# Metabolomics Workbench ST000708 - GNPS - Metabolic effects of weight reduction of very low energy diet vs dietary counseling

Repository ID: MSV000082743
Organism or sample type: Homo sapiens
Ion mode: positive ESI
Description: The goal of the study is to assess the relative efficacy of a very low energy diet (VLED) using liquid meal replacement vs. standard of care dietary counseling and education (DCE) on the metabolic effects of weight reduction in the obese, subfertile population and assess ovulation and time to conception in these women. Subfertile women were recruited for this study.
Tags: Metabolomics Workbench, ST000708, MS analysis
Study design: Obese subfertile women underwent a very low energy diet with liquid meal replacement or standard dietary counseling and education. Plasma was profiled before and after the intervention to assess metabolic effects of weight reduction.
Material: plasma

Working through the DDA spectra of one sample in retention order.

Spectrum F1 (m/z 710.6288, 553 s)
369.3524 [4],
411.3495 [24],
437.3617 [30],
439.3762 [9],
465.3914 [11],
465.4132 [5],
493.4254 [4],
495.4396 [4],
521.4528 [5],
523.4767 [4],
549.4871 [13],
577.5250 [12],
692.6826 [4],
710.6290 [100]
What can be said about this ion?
Level 3: TG 40:1 | C43H80O6 | [M+NH4]+.
Fragment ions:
m/z 369.3524 C27H45+
m/z 437.3617 C27H49O4+
m/z 439.3762 C27H51O4+
m/z 465.3914 C29H53O4+
m/z 493.4254 C31H57O4+
m/z 495.4396 C31H59O4+
m/z 521.4528 C33H61O4+
m/z 549.4871 C35H65O4+
m/z 710.6290 C43H84NO6+ (precursor)

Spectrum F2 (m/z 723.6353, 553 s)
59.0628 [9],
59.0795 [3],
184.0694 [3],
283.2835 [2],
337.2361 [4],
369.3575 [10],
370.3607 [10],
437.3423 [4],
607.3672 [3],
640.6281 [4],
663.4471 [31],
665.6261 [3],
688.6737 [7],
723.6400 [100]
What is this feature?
Unassigned.

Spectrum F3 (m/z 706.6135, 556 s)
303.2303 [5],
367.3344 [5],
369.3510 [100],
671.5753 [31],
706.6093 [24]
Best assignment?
[M+NH4]+ of CE 20:4;O, C47H76O3.
Fragment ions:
m/z 303.2303 C20H31O2+
m/z 367.3344 C27H43+
m/z 369.3510 C27H45+
m/z 671.5753 C47H75O2+
m/z 706.6093 C47H80NO3+ (precursor)

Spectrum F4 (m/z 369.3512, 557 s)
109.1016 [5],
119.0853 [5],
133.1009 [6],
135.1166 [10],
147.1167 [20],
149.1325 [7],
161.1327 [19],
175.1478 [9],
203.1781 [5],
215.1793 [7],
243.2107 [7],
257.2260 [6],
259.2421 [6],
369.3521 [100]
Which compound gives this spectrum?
Ion formula C27H45+; adduct and structure open. Class: Steroids and steroid derivatives.
Fragment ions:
m/z 109.1016 C8H13+
m/z 119.0853 C9H11+
m/z 133.1009 C10H13+
m/z 135.1166 C10H15+
m/z 147.1167 C11H15+
m/z 149.1325 C11H17+
m/z 161.1327 C12H17+
m/z 175.1478 C13H19+
m/z 203.1781 C15H23+
m/z 215.1793 C16H23+
m/z 243.2107 C18H27+
m/z 257.2260 C19H29+
m/z 259.2421 C19H31+
m/z 369.3521 C27H45+ (precursor)

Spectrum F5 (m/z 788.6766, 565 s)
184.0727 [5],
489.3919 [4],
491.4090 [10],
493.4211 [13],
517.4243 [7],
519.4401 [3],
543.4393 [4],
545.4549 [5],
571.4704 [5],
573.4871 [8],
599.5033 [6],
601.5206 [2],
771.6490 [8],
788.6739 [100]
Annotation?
triacylglycerol; TG 46:4; C49H86O6; [M+NH4]+.
Fragment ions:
m/z 489.3919 C31H53O4+
m/z 491.4090 C31H55O4+
m/z 493.4211 C31H57O4+
m/z 517.4243 C33H57O4+
m/z 519.4401 C33H59O4+
m/z 543.4393 C35H59O4+
m/z 545.4549 C35H61O4+
m/z 571.4704 C37H63O4+
m/z 573.4871 C37H65O4+
m/z 599.5033 C39H67O4+
m/z 601.5206 C39H69O4+
m/z 771.6490 C49H87O6+
m/z 788.6739 C49H90NO6+ (precursor)

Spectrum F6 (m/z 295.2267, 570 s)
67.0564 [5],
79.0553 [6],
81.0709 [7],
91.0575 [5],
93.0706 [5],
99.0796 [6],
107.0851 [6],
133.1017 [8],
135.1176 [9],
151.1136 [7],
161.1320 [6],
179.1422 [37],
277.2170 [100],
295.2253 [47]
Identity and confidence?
Ion formula C18H31O3+; adduct and structure open.
Fragment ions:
m/z 81.0709 C6H9+
m/z 93.0706 C7H9+
m/z 99.0796 C6H11O+
m/z 107.0851 C8H11+
m/z 133.1017 C10H13+
m/z 135.1176 C10H15+
m/z 161.1320 C12H17+
m/z 179.1422 C12H19O+
m/z 277.2170 C18H29O2+
m/z 295.2253 C18H31O3+ (precursor)

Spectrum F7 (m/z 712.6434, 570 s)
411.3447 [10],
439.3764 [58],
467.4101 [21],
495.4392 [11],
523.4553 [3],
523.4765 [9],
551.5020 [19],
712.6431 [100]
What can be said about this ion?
[M+NH4]+ of TG 40:0, C43H82O6 (rule-based lipid annotation).
Fragment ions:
m/z 411.3447 C25H47O4+
m/z 439.3764 C27H51O4+
m/z 467.4101 C29H55O4+
m/z 495.4392 C31H59O4+
m/z 551.5020 C35H67O4+
m/z 712.6431 C43H86NO6+ (precursor)

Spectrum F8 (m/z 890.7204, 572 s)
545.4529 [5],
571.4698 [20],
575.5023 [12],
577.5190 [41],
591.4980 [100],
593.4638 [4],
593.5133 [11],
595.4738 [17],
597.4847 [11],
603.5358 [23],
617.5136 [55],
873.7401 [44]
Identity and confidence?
Best ion formula, uncertain: C57H96NO6+.
Fragment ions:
m/z 545.4529 C35H61O4+
m/z 571.4698 C37H63O4+
m/z 575.5023 C37H67O4+
m/z 577.5190 C37H69O4+
m/z 591.4980 C37H67O5+
m/z 593.5133 C37H69O5+
m/z 595.4738 C39H63O4+
m/z 597.4847 C39H65O4+
m/z 603.5358 C39H71O4+
m/z 617.5136 C39H69O5+

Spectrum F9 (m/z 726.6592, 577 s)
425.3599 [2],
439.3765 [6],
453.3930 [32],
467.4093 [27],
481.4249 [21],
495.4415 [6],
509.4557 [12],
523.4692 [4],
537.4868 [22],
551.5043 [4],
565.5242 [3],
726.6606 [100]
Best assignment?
Lipid: TG 41:0 (C44H84O6, [M+NH4]+).
Fragment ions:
m/z 425.3599 C26H49O4+
m/z 439.3765 C27H51O4+
m/z 453.3930 C28H53O4+
m/z 467.4093 C29H55O4+
m/z 481.4249 C30H57O4+
m/z 495.4415 C31H59O4+
m/z 509.4557 C32H61O4+
m/z 523.4692 C33H63O4+
m/z 537.4868 C34H65O4+
m/z 551.5043 C35H67O4+
m/z 726.6606 C44H88NO6+ (precursor)

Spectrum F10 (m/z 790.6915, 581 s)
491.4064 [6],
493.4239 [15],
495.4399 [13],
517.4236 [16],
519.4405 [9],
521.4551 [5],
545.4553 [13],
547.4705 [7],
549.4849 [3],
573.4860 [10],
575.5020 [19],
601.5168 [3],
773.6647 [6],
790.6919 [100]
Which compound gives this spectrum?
[M+NH4]+ of TG 46:3, C49H88O6 (rule-based lipid annotation).
Fragment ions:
m/z 491.4064 C31H55O4+
m/z 493.4239 C31H57O4+
m/z 495.4399 C31H59O4+
m/z 517.4236 C33H57O4+
m/z 519.4405 C33H59O4+
m/z 521.4551 C33H61O4+
m/z 545.4553 C35H61O4+
m/z 547.4705 C35H63O4+
m/z 549.4849 C35H65O4+
m/z 573.4860 C37H65O4+
m/z 575.5020 C37H67O4+
m/z 601.5168 C39H69O4+
m/z 773.6647 C49H89O6+
m/z 790.6919 C49H92NO6+ (precursor)

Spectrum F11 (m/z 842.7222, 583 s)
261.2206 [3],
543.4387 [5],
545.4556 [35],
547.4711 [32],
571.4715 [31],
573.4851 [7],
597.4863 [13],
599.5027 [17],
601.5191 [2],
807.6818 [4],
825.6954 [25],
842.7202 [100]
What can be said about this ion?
Level 3: TG 50:5 | C53H92O6 | [M+NH4]+.
Fragment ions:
m/z 261.2206 C18H29O+
m/z 543.4387 C35H59O4+
m/z 545.4556 C35H61O4+
m/z 547.4711 C35H63O4+
m/z 571.4715 C37H63O4+
m/z 573.4851 C37H65O4+
m/z 597.4863 C39H65O4+
m/z 599.5027 C39H67O4+
m/z 601.5191 C39H69O4+
m/z 807.6818 C53H91O5+
m/z 825.6954 C53H93O6+
m/z 842.7202 C53H96NO6+ (precursor)

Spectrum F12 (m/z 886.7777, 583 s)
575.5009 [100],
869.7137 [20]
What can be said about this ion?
Likely formula C56H100O6 ([M+NH4]+, ion C56H104NO6+). Class: Glycerolipids.
Fragment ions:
m/z 575.5009 C37H67O4+
